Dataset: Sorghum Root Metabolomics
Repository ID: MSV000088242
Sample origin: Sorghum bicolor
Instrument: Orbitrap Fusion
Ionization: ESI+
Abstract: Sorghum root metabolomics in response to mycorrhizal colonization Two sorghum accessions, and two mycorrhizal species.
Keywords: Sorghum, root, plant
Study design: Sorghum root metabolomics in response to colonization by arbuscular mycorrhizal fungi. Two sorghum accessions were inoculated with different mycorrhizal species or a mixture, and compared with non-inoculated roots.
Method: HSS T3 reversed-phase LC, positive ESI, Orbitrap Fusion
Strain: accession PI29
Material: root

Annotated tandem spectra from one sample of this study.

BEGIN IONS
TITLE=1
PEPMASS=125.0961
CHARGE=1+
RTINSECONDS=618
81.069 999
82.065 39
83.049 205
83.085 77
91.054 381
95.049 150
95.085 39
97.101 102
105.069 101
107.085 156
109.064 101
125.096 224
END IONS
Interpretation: Likely formula C8H12O ([M+H]+, ion C8H13O+). Confidence 0.92.
Peak formulas, by exact mass: 125.096 = C8H13O+ precursor; 109.064 = C7H9O+ (loss of CH4); 107.085 = C8H11+ (loss of H2O); 97.101 = C7H13+ (loss of CO); 95.049 = C6H7O+ (loss of C2H6); 91.054 = C7H7+ (loss of CH6O); 83.085 = C6H11+ (loss of C2H2O); 83.049 = C5H7O+ (loss of C3H6); 81.069 = C6H9+ (loss of C2H4O)
Structure candidates for C8H12O [M+H]+, most likely first: 0.06 3,4-dimethyl-2-methylidenecyclopentan-1-one, C=C1C(=O)CC(C)C1C; 0.04 4,4-dimethyl-2-methylidenecyclopentan-1-one, C=C1CC(C)(C)CC1=O; 0.90 other

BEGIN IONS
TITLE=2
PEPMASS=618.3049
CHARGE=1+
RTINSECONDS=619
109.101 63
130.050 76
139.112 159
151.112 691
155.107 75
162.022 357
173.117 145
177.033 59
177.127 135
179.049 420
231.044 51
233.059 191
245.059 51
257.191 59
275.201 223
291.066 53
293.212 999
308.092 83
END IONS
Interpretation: The ion is C28H48N3O10S+. Class: Carboxylic acids and derivatives. Confidence 0.97.
Peak formulas, by exact mass: 233.059 = C16H9O2+; 177.127 = C12H17O+; 173.117 = C9H17O3+; 162.022 = C5H8NO3S+; 155.107 = C9H15O2+; 151.112 = C10H15O+; 139.112 = C9H15O+; 130.050 = C5H8NO3+; 109.101 = C8H13+

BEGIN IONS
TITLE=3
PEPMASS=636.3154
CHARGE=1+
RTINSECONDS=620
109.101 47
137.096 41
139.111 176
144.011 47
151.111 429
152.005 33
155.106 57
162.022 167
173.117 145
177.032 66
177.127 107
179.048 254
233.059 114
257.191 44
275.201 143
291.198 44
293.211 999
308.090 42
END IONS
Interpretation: The ion is C28H50N3O11S+. Class: Carboxylic acids and derivatives. Confidence 0.95.
Peak formulas, by exact mass: 293.211 = C18H29O3+; 291.198 = C15H31O3S+; 233.059 = C16H9O2+; 177.127 = C12H17O+; 173.117 = C9H17O3+; 162.022 = C5H8NO3S+; 155.106 = C9H15O2+; 151.111 = C10H15O+; 144.011 = C5H6NO2S+; 139.111 = C9H15O+; 137.096 = C9H13O+; 109.101 = C8H13+

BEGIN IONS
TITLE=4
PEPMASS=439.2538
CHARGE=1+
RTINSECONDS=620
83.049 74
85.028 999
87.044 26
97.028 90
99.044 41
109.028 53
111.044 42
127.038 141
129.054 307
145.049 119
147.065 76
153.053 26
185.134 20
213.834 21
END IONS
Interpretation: Likely formula C20H38O10 ([M+H]+, ion C20H39O10+). Class: Fatty Acyls. Confidence 0.97.
Peak formulas, by exact mass: 147.065 = C6H11O4+; 145.049 = C6H9O4+; 129.054 = C6H9O3+; 127.038 = C6H7O3+; 111.044 = C6H7O2+; 109.028 = C6H5O2+; 99.044 = C5H7O2+; 97.028 = C5H5O2+; 85.028 = C4H5O2+; 83.049 = C5H7O+
Structure candidates for C20H38O10 [M+H]+, most likely first: 0.11 CCCCCCCCOC1OC(CO)C(O)C(O)C1OC1OC(C)C(O)C(O)C1O; 0.04 CCCCCCCCOC1OC(CO)C(OC2OC(C)C(O)C(O)C2O)C(O)C1O; 0.04 CCCCCCCCOC1OC(COC2OC(C)C(O)C(O)C2O)C(O)C(O)C1O; 0.03 CCCCCCCCOC1OC(CO)C(O)C(OC2OC(C)C(O)C(O)C2O)C1O; 0.78 other

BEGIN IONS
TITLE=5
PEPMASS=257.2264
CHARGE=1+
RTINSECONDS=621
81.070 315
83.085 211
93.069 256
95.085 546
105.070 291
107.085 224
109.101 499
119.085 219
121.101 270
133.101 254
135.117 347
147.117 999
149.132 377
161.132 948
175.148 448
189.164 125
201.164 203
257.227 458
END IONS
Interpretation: The ion is C19H29+. Class: Steroids and steroid derivatives. Confidence 1.00.
Peak formulas, by exact mass: 257.227 = C19H29+ precursor; 201.164 = C15H21+ (loss of C4H8); 189.164 = C14H21+ (loss of C5H8); 175.148 = C13H19+ (loss of C6H10); 161.132 = C12H17+ (loss of C7H12); 149.132 = C11H17+ (loss of C8H12); 147.117 = C11H15+ (loss of C8H14); 135.117 = C10H15+ (loss of C9H14); 133.101 = C10H13+ (loss of C9H16); 121.101 = C9H13+ (loss of C10H16); 119.085 = C9H11+ (loss of C10H18); 109.101 = C8H13+ (loss of C11H16); 107.085 = C8H11+ (loss of C11H18); 105.070 = C8H9+ (loss of C11H20); 95.085 = C7H11+ (loss of C12H18); 93.069 = C7H9+ (loss of C12H20); 83.085 = C6H11+ (loss of C13H18); 81.070 = C6H9+ (loss of C13H20)
Structure candidates, most likely first: 0.11 Androstane-3,17-diol, CC12CCC3C(CCC4CC(O)CCC43C)C1CCC2O as [M+H-2H2O]+; 0.09 CC12CCCC1C1CC=C3CC(O)CCC3(C)C1CC2 as [M+H-H2O]+; 0.09 CC12CCCC=C1CCC1C2CCC2(C)C(O)CCC12 as [M+H-H2O]+; 0.71 other

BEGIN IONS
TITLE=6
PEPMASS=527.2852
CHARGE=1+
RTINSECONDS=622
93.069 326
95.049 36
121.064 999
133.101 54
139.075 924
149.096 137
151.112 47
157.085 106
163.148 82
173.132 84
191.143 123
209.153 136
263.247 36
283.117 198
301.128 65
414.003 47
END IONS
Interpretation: The ion is C27H43O10+. Confidence 0.95.
Peak formulas, by exact mass: 301.128 = C14H21O7+; 283.117 = C14H19O6+; 209.153 = C13H21O2+; 191.143 = C13H19O+; 173.132 = C13H17+; 163.148 = C12H19+; 157.085 = C8H13O3+; 151.112 = C10H15O+; 149.096 = C10H13O+; 139.075 = C8H11O2+; 133.101 = C10H13+; 121.064 = C8H9O+; 93.069 = C7H9+

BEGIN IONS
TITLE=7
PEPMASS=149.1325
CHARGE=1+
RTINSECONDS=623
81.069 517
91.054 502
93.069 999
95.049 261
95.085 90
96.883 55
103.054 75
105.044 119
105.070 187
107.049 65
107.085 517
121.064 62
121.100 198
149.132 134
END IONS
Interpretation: The ion is C11H17+. Confidence 1.00.
Peak formulas, by exact mass: 149.132 = C11H17+ precursor; 121.100 = C9H13+ (loss of C2H4); 107.085 = C8H11+ (loss of C3H6); 105.070 = C8H9+ (loss of C3H8); 95.085 = C7H11+ (loss of C4H6); 93.069 = C7H9+ (loss of C4H8); 91.054 = C7H7+ (loss of C4H10); 81.069 = C6H9+ (loss of C5H8)

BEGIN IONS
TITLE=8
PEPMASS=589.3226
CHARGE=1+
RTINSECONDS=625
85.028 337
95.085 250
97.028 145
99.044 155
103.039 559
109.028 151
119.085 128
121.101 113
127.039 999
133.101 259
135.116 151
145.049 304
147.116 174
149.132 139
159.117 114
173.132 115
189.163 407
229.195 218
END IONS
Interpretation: The ion is C29H49O12+. Confidence 0.97.
Peak formulas, by exact mass: 229.195 = C17H25+; 189.163 = C14H21+; 173.132 = C13H17+; 159.117 = C12H15+; 149.132 = C11H17+; 147.116 = C11H15+; 145.049 = C6H9O4+; 135.116 = C10H15+; 133.101 = C10H13+; 127.039 = C6H7O3+; 121.101 = C9H13+; 119.085 = C9H11+; 109.028 = C6H5O2+; 103.039 = C4H7O3+; 99.044 = C5H7O2+; 97.028 = C5H5O2+; 95.085 = C7H11+; 85.028 = C4H5O2+

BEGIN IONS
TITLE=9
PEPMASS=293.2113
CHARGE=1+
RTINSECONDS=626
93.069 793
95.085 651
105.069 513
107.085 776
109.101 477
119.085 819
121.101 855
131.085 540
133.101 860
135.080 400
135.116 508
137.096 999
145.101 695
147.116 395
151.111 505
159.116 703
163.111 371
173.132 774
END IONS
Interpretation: The ion is C18H29O3+. Confidence 1.00.
Peak formulas, by exact mass: 173.132 = C13H17+ (loss of C5H12O3); 163.111 = C11H15O+ (loss of C7H14O2); 159.116 = C12H15+ (loss of C6H14O3); 151.111 = C10H15O+ (loss of C8H14O2); 147.116 = C11H15+ (loss of C7H14O3); 145.101 = C11H13+ (loss of C7H16O3); 137.096 = C9H13O+ (loss of C9H16O2); 135.116 = C10H15+ (loss of C8H14O3); 135.080 = C9H11O+ (loss of C9H18O2); 133.101 = C10H13+ (loss of C8H16O3); 131.085 = C10H11+ (loss of C8H18O3); 121.101 = C9H13+ (loss of C9H16O3); 119.085 = C9H11+ (loss of C9H18O3); 109.101 = C8H13+ (loss of C10H16O3); 107.085 = C8H11+ (loss of C10H18O3); 105.069 = C8H9+ (loss of C10H20O3); 95.085 = C7H11+ (loss of C11H18O3); 93.069 = C7H9+

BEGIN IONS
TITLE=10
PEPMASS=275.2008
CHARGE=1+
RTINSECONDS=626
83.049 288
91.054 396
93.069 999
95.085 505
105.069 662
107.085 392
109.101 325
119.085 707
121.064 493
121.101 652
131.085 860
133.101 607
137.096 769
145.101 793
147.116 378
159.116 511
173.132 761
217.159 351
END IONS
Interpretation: The ion is C18H27O2+. Confidence 1.00.
Peak formulas, by exact mass: 217.159 = C15H21O+ (loss of C3H6O); 173.132 = C13H17+ (loss of C5H10O2); 159.116 = C12H15+ (loss of C6H12O2); 147.116 = C11H15+ (loss of C7H12O2); 145.101 = C11H13+ (loss of C7H14O2); 137.096 = C9H13O+ (loss of C9H14O); 133.101 = C10H13+ (loss of C8H14O2); 131.085 = C10H11+ (loss of C8H16O2); 121.101 = C9H13+ (loss of C9H14O2); 121.064 = C8H9O+ (loss of C10H18O); 119.085 = C9H11+ (loss of C9H16O2); 109.101 = C8H13+ (loss of C10H14O2); 107.085 = C8H11+ (loss of C10H16O2); 105.069 = C8H9+ (loss of C10H18O2); 95.085 = C7H11+ (loss of C11H16O2); 93.069 = C7H9+ (loss of C11H18O2); 91.054 = C7H7+ (loss of C11H20O2); 83.049 = C5H7O+ (loss of C13H20O)

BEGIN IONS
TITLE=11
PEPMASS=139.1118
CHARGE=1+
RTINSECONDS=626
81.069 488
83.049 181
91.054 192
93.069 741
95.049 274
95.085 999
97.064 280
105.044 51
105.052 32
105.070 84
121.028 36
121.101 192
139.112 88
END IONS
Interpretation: The ion is C9H15O+. Confidence 1.00.
Peak formulas, by exact mass: 139.112 = C9H15O+ precursor; 121.101 = C9H13+ (loss of H2O); 105.070 = C8H9+ (loss of CH6O); 97.064 = C6H9O+ (loss of C3H6); 95.085 = C7H11+ (loss of C2H4O); 95.049 = C6H7O+ (loss of C3H8); 93.069 = C7H9+ (loss of C2H6O); 91.054 = C7H7+ (loss of C2H8O); 83.049 = C5H7O+ (loss of C4H8); 81.069 = C6H9+ (loss of C3H6O)

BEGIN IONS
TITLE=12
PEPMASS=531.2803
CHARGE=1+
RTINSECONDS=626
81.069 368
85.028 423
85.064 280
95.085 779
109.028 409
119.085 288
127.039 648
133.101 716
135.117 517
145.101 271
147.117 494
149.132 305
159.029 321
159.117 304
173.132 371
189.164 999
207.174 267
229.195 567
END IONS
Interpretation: The ion is C26H43O11+. Confidence 0.92.
Peak formulas, by exact mass: 229.195 = C17H25+; 207.174 = C14H23O+; 189.164 = C14H21+; 173.132 = C13H17+; 159.117 = C12H15+; 159.029 = C6H7O5+; 149.132 = C11H17+; 147.117 = C11H15+; 145.101 = C11H13+; 135.117 = C10H15+; 133.101 = C10H13+; 127.039 = C6H7O3+; 119.085 = C9H11+; 109.028 = C6H5O2+; 95.085 = C7H11+; 85.064 = C5H9O+; 85.028 = C4H5O2+; 81.069 = C6H9+

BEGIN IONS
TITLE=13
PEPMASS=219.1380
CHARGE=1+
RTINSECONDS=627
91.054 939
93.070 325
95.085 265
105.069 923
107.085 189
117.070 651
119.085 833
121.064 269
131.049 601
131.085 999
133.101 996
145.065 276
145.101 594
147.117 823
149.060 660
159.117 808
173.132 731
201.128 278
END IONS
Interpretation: The ion is C14H19O2+. Confidence 1.00.
Peak formulas, by exact mass: 201.128 = C14H17O+ (loss of H2O); 173.132 = C13H17+ (loss of CH2O2); 159.117 = C12H15+ (loss of C2H4O2); 149.060 = C9H9O2+ (loss of C5H10); 147.117 = C11H15+ (loss of C3H4O2); 145.101 = C11H13+ (loss of C3H6O2); 145.065 = C10H9O+ (loss of C4H10O); 133.101 = C10H13+ (loss of C4H6O2); 131.085 = C10H11+ (loss of C4H8O2); 131.049 = C9H7O+ (loss of C5H12O); 121.064 = C8H9O+ (loss of C6H10O); 119.085 = C9H11+ (loss of C5H8O2); 117.070 = C9H9+ (loss of C5H10O2); 107.085 = C8H11+ (loss of C6H8O2); 105.069 = C8H9+ (loss of C6H10O2); 95.085 = C7H11+ (loss of C7H8O2); 93.070 = C7H9+ (loss of C7H10O2); 91.054 = C7H7+ (loss of C7H12O2)

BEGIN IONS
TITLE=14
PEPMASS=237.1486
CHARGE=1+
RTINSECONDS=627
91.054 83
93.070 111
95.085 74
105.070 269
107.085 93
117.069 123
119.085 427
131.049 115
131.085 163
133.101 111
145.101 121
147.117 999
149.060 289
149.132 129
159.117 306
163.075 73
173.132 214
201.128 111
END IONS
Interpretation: The ion is C14H21O3+. Confidence 1.00.
Peak formulas, by exact mass: 201.128 = C14H17O+ (loss of 2 H2O); 173.132 = C13H17+ (loss of CH2O2 + H2O); 163.075 = C10H11O2+ (loss of C4H10O); 159.117 = C12H15+ (loss of C2H6O3); 149.132 = C11H17+ (loss of C3H4O3); 149.060 = C9H9O2+ (loss of C5H12O); 147.117 = C11H15+ (loss of C3H6O3); 145.101 = C11H13+ (loss of C3H8O3); 133.101 = C10H13+ (loss of C4H8O3); 131.085 = C10H11+ (loss of C4H10O3); 119.085 = C9H11+ (loss of C5H10O3); 117.069 = C9H9+ (loss of C5H12O3); 107.085 = C8H11+ (loss of C6H10O3); 105.070 = C8H9+ (loss of C6H12O3); 95.085 = C7H11+ (loss of C7H10O3); 93.070 = C7H9+ (loss of C7H12O3); 91.054 = C7H7+ (loss of C7H14O3)

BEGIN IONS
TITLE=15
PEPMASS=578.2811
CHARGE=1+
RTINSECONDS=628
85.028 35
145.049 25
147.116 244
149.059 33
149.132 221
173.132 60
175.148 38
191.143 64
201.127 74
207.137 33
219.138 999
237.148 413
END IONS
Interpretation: Likely formula C26H40O13 ([M+NH4]+, ion C26H44NO13+). Confidence 0.99.
Peak formulas, by exact mass: 237.148 = C14H21O3+; 219.138 = C14H19O2+; 201.127 = C14H17O+; 191.143 = C13H19O+; 173.132 = C13H17+; 149.132 = C11H17+; 147.116 = C11H15+

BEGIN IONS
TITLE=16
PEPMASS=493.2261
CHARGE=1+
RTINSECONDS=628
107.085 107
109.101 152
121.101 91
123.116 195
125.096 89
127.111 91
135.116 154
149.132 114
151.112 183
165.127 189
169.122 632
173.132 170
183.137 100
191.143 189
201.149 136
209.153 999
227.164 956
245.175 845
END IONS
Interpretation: The ion is C22H37O12+. Confidence 0.96.
Peak formulas, by exact mass: 245.175 = C13H25O4+; 227.164 = C13H23O3+; 209.153 = C13H21O2+; 201.149 = C11H21O3+; 191.143 = C13H19O+; 183.137 = C11H19O2+; 173.132 = C13H17+; 169.122 = C10H17O2+; 165.127 = C11H17O+; 151.112 = C10H15O+; 149.132 = C11H17+; 135.116 = C10H15+; 127.111 = C8H15O+; 125.096 = C8H13O+; 123.116 = C9H15+; 121.101 = C9H13+; 109.101 = C8H13+; 107.085 = C8H11+

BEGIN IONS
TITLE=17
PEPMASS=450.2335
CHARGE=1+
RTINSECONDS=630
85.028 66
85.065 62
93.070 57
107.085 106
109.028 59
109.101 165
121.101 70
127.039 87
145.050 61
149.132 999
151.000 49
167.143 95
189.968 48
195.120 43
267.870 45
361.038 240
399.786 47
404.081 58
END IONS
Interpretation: Likely formula C20H32O10 ([M+NH4]+, ion C20H36NO10+). Confidence 0.95.
Peak formulas, by exact mass: 167.143 = C11H19O+; 149.132 = C11H17+; 127.039 = C6H7O3+; 121.101 = C9H13+; 109.101 = C8H13+; 109.028 = C6H5O2+; 107.085 = C8H11+; 93.070 = C7H9+; 85.065 = C5H9O+; 85.028 = C4H5O2+

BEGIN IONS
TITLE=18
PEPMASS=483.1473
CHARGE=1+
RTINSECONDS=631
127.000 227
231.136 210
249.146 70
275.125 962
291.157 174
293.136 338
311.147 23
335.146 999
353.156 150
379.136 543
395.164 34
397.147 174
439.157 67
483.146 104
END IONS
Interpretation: Likely formula C20H28O12 ([M+Na]+, ion C20H28NaO12+). Confidence 0.98.
Peak formulas, by exact mass: 483.146 = C20H28NaO12+ precursor; 439.157 = C19H28NaO10+ (loss of CO2); 397.147 = C19H25O9+ (loss of CH3NaO3); 379.136 = C17H24NaO8+ (loss of C3H4O4); 353.156 = C16H26NaO7+ (loss of C4H2O5); 335.146 = C16H24NaO6+ (loss of C4H4O6); 293.136 = C14H22NaO5+ (loss of C6H6O7); 291.157 = C15H24NaO4+ (loss of C5H4O8); 275.125 = C14H20NaO4+; 249.146 = C13H22NaO3+; 231.136 = C13H20NaO2+; 127.000 = C3H4NaO4+

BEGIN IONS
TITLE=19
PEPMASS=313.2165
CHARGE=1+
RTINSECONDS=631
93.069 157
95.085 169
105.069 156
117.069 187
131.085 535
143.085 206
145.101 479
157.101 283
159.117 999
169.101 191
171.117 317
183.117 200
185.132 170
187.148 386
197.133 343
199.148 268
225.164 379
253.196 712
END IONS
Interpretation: The ion is C21H29O2+. Confidence 1.00.
Peak formulas, by exact mass: 199.148 = C15H19+ (loss of C6H10O2); 187.148 = C14H19+ (loss of C7H10O2); 185.132 = C14H17+ (loss of C7H12O2); 183.117 = C14H15+ (loss of C7H14O2); 171.117 = C13H15+ (loss of C8H14O2); 169.101 = C13H13+ (loss of C8H16O2); 159.117 = C12H15+ (loss of C9H14O2); 157.101 = C12H13+ (loss of C9H16O2); 145.101 = C11H13+ (loss of C10H16O2); 143.085 = C11H11+ (loss of C10H18O2); 131.085 = C10H11+ (loss of C11H18O2); 117.069 = C9H9+ (loss of C12H20O2); 105.069 = C8H9+; 95.085 = C7H11+; 93.069 = C7H9+

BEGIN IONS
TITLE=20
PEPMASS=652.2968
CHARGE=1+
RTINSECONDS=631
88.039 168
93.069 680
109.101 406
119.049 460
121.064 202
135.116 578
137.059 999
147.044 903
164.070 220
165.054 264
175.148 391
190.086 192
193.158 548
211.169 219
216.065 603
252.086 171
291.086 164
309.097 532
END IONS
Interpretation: The ion is C32H46NO13+. Confidence 0.92.
Peak formulas, by exact mass: 291.086 = C15H15O6+; 252.086 = C12H14NO5+; 216.065 = C12H10NO3+; 211.169 = C13H23O2+; 193.158 = C13H21O+; 190.086 = C11H12NO2+; 175.148 = C13H19+; 165.054 = C9H9O3+; 164.070 = C9H10NO2+; 147.044 = C9H7O2+; 137.059 = C8H9O2+; 135.116 = C10H15+; 121.064 = C8H9O+; 119.049 = C8H7O+; 109.101 = C8H13+; 93.069 = C7H9+; 88.039 = C3H6NO2+

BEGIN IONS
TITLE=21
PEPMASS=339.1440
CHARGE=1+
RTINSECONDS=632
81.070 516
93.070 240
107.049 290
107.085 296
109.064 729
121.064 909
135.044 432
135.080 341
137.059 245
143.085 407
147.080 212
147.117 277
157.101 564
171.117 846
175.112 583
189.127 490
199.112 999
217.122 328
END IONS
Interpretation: Level 4: C17H23O7+.
Peak formulas, by exact mass: 217.122 = C14H17O2+ (loss of C3H6O5); 199.112 = C14H15O+ (loss of C3H8O6); 189.127 = C13H17O+ (loss of C4H6O6); 175.112 = C12H15O+ (loss of C5H8O6); 171.117 = C13H15+ (loss of C4H8O7); 157.101 = C12H13+ (loss of C5H10O7); 147.117 = C11H15+ (loss of C6H8O7); 147.080 = C10H11O+ (loss of C7H12O6); 143.085 = C11H11+ (loss of C6H12O7); 137.059 = C8H9O2+; 135.080 = C9H11O+; 135.044 = C8H7O2+; 121.064 = C8H9O+; 109.064 = C7H9O+; 107.085 = C8H11+; 107.049 = C7H7O+; 93.070 = C7H9+; 81.070 = C6H9+

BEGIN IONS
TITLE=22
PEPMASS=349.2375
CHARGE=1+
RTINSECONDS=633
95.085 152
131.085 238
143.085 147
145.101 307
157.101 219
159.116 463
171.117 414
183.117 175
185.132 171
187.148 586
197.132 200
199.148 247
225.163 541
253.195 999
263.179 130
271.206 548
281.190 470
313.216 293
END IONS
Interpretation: The ion is C21H33O4+. Confidence 1.00.
Peak formulas, by exact mass: 313.216 = C21H29O2+ (loss of 2 H2O); 281.190 = C20H25O+ (loss of CH8O3); 271.206 = C19H27O+ (loss of C2H6O3); 263.179 = C20H23+ (loss of CH10O4); 253.195 = C19H25+ (loss of C2H8O4); 199.148 = C15H19+ (loss of C6H14O4); 187.148 = C14H19+ (loss of C7H14O4); 185.132 = C14H17+ (loss of C7H16O4); 183.117 = C14H15+ (loss of C7H18O4); 171.117 = C13H15+ (loss of C8H18O4); 159.116 = C12H15+ (loss of C9H18O4); 157.101 = C12H13+ (loss of C9H20O4); 145.101 = C11H13+; 143.085 = C11H11+; 131.085 = C10H11+; 95.085 = C7H11+

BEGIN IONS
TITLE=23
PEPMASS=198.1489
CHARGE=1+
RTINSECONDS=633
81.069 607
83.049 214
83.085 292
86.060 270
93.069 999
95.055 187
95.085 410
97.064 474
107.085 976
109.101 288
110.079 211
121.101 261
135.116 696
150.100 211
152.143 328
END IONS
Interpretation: The ion is C11H20NO2+. Confidence 1.00.
Peak formulas, by exact mass: 152.143 = C10H18N+ (loss of CH2O2); 135.116 = C10H15+ (loss of CH5NO2); 121.101 = C9H13+ (loss of C2H7NO2); 109.101 = C8H13+ (loss of C3H7NO2); 107.085 = C8H11+ (loss of C3H9NO2); 97.064 = C6H9O+ (loss of C5H11NO); 95.085 = C7H11+ (loss of C4H9NO2); 93.069 = C7H9+ (loss of C4H11NO2); 86.060 = C4H8NO+ (loss of C7H12O); 83.085 = C6H11+ (loss of C5H9NO2); 83.049 = C5H7O+ (loss of C6H13NO); 81.069 = C6H9+ (loss of C5H11NO2)

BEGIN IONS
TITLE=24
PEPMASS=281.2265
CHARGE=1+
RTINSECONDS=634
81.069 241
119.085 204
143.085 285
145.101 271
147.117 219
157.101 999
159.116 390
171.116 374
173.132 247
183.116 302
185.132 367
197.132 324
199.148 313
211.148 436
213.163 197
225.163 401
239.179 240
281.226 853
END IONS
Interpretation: The ion is C21H29+. Confidence 1.00.
Peak formulas, by exact mass: 281.226 = C21H29+ precursor; 239.179 = C18H23+ (loss of C3H6); 225.163 = C17H21+ (loss of C4H8); 213.163 = C16H21+ (loss of C5H8); 211.148 = C16H19+ (loss of C5H10); 199.148 = C15H19+ (loss of C6H10); 197.132 = C15H17+ (loss of C6H12); 185.132 = C14H17+ (loss of C7H12); 183.116 = C14H15+ (loss of C7H14); 173.132 = C13H17+ (loss of C8H12); 171.116 = C13H15+ (loss of C8H14); 159.116 = C12H15+ (loss of C9H14); 157.101 = C12H13+ (loss of C9H16); 147.117 = C11H15+ (loss of C10H14); 145.101 = C11H13+ (loss of C10H16); 143.085 = C11H11+ (loss of C10H18); 119.085 = C9H11+ (loss of C12H18); 81.069 = C6H9+

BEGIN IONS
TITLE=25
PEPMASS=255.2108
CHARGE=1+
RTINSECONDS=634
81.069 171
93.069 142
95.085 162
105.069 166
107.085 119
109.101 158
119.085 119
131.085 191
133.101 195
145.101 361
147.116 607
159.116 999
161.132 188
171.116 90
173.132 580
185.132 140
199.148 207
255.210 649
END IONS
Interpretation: The ion is C19H27+. Class: Steroids and steroid derivatives. Confidence 1.00.
Peak formulas, by exact mass: 255.210 = C19H27+ precursor; 199.148 = C15H19+ (loss of C4H8); 185.132 = C14H17+ (loss of C5H10); 173.132 = C13H17+ (loss of C6H10); 171.116 = C13H15+ (loss of C6H12); 161.132 = C12H17+ (loss of C7H10); 159.116 = C12H15+ (loss of C7H12); 147.116 = C11H15+ (loss of C8H12); 145.101 = C11H13+ (loss of C8H14); 133.101 = C10H13+ (loss of C9H14); 131.085 = C10H11+ (loss of C9H16); 119.085 = C9H11+ (loss of C10H16); 109.101 = C8H13+ (loss of C11H14); 107.085 = C8H11+ (loss of C11H16); 105.069 = C8H9+ (loss of C11H18); 95.085 = C7H11+ (loss of C12H16); 93.069 = C7H9+ (loss of C12H18); 81.069 = C6H9+ (loss of C13H18)

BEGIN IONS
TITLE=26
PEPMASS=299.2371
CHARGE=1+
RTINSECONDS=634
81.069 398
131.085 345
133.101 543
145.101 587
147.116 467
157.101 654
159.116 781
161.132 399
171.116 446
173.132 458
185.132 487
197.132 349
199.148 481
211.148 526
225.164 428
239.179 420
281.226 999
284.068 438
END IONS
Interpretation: The ion is C21H31O+. Class: Steroids and steroid derivatives. Confidence 1.00.
Peak formulas, by exact mass: 281.226 = C21H29+ (loss of H2O); 239.179 = C18H23+ (loss of C3H8O); 225.164 = C17H21+ (loss of C4H10O); 211.148 = C16H19+ (loss of C5H12O); 199.148 = C15H19+ (loss of C6H12O); 197.132 = C15H17+ (loss of C6H14O); 185.132 = C14H17+ (loss of C7H14O); 173.132 = C13H17+ (loss of C8H14O); 171.116 = C13H15+ (loss of C8H16O); 161.132 = C12H17+ (loss of C9H14O); 159.116 = C12H15+ (loss of C9H16O); 157.101 = C12H13+ (loss of C9H18O); 147.116 = C11H15+ (loss of C10H16O); 145.101 = C11H13+ (loss of C10H18O); 133.101 = C10H13+ (loss of C11H18O); 131.085 = C10H11+ (loss of C11H20O); 81.069 = C6H9+

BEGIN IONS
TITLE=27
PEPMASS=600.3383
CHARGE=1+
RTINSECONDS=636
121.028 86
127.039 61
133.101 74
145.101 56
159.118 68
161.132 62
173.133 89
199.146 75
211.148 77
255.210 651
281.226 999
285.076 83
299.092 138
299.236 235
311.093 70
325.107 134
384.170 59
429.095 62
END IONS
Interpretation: Likely formula C30H46O11 ([M+NH4]+, ion C30H50NO11+). Confidence 0.93.
Peak formulas, by exact mass: 325.107 = C19H17O5+; 299.236 = C21H31O+; 299.092 = C20H13NO2+•; 285.076 = C16H13O5+; 281.226 = C21H29+; 255.210 = C19H27+; 211.148 = C16H19+; 161.132 = C12H17+; 145.101 = C11H13+; 133.101 = C10H13+; 127.039 = C6H7O3+; 121.028 = C7H5O2+

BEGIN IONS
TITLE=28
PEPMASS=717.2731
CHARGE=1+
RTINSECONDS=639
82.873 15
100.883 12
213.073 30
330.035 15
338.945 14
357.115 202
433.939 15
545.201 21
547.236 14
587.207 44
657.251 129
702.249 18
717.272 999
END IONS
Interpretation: Likely formula C34H46O15 ([M+Na]+, ion C34H46NaO15+). Confidence 0.95.
Peak formulas, by exact mass: 717.272 = C34H46NaO15+ precursor; 587.207 = C28H36NaO12+ (loss of C6H10O3); 547.236 = C25H39O13+ (loss of C9H7NaO2); 545.201 = C28H33O11+ (loss of C6H13NaO4); 357.115 = C14H22NaO9+; 213.073 = C8H14NaO5+

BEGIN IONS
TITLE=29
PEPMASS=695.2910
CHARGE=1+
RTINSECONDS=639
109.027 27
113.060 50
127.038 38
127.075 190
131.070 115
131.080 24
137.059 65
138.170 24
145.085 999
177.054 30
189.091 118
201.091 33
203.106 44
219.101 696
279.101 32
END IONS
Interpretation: The ion is C34H47O15+. This ion alone may not settle the call. Confidence 0.95.
Peak formulas, by exact mass: 219.101 = C13H15O3+; 203.106 = C13H15O2+; 189.091 = C12H13O2+; 145.085 = C7H13O3+; 137.059 = C8H9O2+; 131.070 = C6H11O3+; 127.075 = C7H11O2+; 113.060 = C6H9O2+
